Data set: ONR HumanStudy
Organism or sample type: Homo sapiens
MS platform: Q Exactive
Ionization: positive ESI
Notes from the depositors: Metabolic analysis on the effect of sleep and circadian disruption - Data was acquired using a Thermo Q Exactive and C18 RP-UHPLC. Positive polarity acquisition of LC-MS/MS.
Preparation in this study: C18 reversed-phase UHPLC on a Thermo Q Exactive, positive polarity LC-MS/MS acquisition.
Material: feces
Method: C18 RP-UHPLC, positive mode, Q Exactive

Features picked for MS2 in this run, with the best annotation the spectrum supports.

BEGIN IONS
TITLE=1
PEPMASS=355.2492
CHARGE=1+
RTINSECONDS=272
281.211 100 C17H29O3+ loss of C3H6O2
95.085 90 C7H11+
109.101 73 C8H13+
81.070 69 C6H9+
125.096 66
93.070 64 C7H9+
67.054 63 C5H7+
263.200 58 C17H27O2+ loss of C3H8O3
137.096 57 C9H13O+
71.086 55 C5H11+
107.085 54 C8H11+
99.080 53 C6H11O+
151.112 52 C10H15O+
83.086 52 C6H11+
121.101 51
277.215 49 C18H29O2+ loss of C2H6O3
119.086 46 C9H11+
123.080 45
97.101 45 C7H13+
133.103 44
111.081 40 C7H11O+
295.226 38 C18H31O3+ loss of C2H4O2
69.070 38 C5H9+
55.055 37 C4H7+
355.253 34
97.065 32 C6H9O+
79.054 31 C6H7+
135.117 30 C10H15+
153.091 27 C9H13O2+
147.117 26 C11H15+
155.107 26 C9H15O2+
85.065 26 C5H9O+
181.123 26 C11H17O2+
167.109 26
149.096 25
189.115 25
END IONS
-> Composition C20H35O5+; not identified further.

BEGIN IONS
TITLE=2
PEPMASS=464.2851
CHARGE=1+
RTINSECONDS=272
125.096 100
227.127 80 C12H19O4+
97.101 52 C7H13+
429.248 51 C22H37O8+ loss of H2O + NH3
189.112 47 C9H17O4+
107.086 46 C8H11+
83.086 39 C6H11+
245.142 33
109.102 31 C8H13+
95.085 30 C7H11+
121.101 26
135.081 26
111.080 26 C7H11O+
93.070 26 C7H9+
143.107 25 C8H15O2+
231.122 24 C11H19O5+
81.070 23 C6H9+
153.091 21 C9H13O2+
119.087 20 C9H11+
67.055 20 C5H7+
99.081 20 C6H11O+
123.082 19
430.258 19
175.099 19
201.151 19
95.050 18 C6H7O+
464.279 17
109.066 17 C7H9O+
228.135 17
167.109 17
69.034 16 C4H5O+
213.115 16
137.098 16
149.098 16
165.092 16 C10H13O2+
69.071 15 C5H9+
END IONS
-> Composition C22H42NO9+; not identified further.

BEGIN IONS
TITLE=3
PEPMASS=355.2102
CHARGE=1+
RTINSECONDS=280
355.209 100 C19H31O6+ precursor
95.085 11 C7H11+
81.070 10 C6H9+
109.101 8 C8H13+
93.070 7 C7H9+
125.096 7
107.086 6 C8H11+
99.080 6
97.101 6 C7H13+
67.055 5 C5H7+
121.101 5
83.086 5 C6H11+
71.086 5 C5H11+
123.080 5
111.080 5 C7H11O+
151.112 4
167.107 4 C10H15O2+
145.101 4 C11H13+
99.044 4 C5H7O2+
133.103 4
149.096 4
149.132 4
69.070 4 C5H9+
85.065 4 C5H9O+
119.086 3 C9H11+
163.114 3
57.070 3 C4H9+
95.049 3 C6H7O+
135.118 3
189.115 3
147.119 3
71.050 3 C4H7O+
97.066 3 C6H9O+
105.071 3 C8H9+
109.066 3 C7H9O+
135.082 3
END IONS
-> Level 3: related to the [M+H]+ ion of Sterebin A, CC(=O)C=CC1C(C)(O)C(O)C(O)C2C(C)(C)CCCC21C, with +CO2 (+43.9898 Da). Likely C19H30O6, observed as [M+H]+. The formula is firmer than the structure.
